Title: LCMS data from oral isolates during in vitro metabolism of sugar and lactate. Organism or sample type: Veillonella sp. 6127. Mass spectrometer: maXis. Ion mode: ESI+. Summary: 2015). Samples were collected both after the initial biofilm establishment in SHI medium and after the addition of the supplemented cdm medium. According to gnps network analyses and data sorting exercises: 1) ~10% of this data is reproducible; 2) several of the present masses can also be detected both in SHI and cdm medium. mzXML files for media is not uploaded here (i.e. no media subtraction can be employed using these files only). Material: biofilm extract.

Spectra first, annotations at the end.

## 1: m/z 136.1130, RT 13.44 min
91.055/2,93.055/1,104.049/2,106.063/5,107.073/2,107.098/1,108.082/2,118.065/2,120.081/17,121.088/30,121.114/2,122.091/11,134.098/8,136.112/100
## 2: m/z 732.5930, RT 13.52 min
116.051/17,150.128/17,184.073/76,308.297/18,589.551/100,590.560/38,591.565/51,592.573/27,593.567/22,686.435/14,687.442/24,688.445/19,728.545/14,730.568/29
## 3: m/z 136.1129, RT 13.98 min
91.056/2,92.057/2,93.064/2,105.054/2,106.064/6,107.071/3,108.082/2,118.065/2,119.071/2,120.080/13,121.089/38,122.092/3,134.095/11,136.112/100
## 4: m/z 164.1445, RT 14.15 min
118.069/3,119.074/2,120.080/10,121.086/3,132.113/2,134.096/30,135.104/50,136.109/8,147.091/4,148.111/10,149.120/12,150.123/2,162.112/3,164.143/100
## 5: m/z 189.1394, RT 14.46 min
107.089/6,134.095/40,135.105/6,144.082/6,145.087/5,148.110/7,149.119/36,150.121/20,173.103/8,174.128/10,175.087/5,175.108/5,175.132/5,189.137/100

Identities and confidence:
1 (136.1130): Ion formula C9H14N+; adduct and structure open. Class: Pyridines and derivatives.
Annotated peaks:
- 91.055 C7H7+ loss of C2H7N
- 106.063 C7H8N+ loss of C2H6
- 108.082 C7H10N+ loss of C2H4
- 120.081 C8H10N+ loss of CH4
- 136.112 C9H14N+ precursor
2 (732.5930): Level 3: PC O-33:1 | C41H82NO7P | [M+H]+.
Annotated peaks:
- 116.051 C8H6N+
- 150.128 C10H16N+
- 184.073 C5H15NO4P+
- 308.297 C20H38NO+
- 590.560 C35H77NO3P+ loss of C6H6O4
3 (136.1129): Ion formula C9H14N+; adduct and structure open. Class: Pyridines and derivatives.
Annotated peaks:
- 91.056 C7H7+ loss of C2H7N
- 106.064 C7H8N+ loss of C2H6
- 108.082 C7H10N+ loss of C2H4
- 120.080 C8H10N+ loss of CH4
- 136.112 C9H14N+ precursor
4 (164.1445): Ion C11H18N+, likely [M+H]+ of C11H17N; structure open. Class: Pyridines and derivatives.
Annotated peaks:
- 120.080 C8H10N+ loss of C3H8
- 134.096 C9H12N+ loss of C2H6
- 148.111 C10H14N+ loss of CH4
- 164.143 C11H18N+ precursor
5 (189.1394): Ion formula C12H17N2+; adduct and structure open.
Annotated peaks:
- 134.095 C9H12N+ loss of C3H5N
- 144.082 C10H10N+ loss of C2H7N
- 148.110 C10H14N+ loss of C2H3N
- 189.137 C12H17N2+ precursor
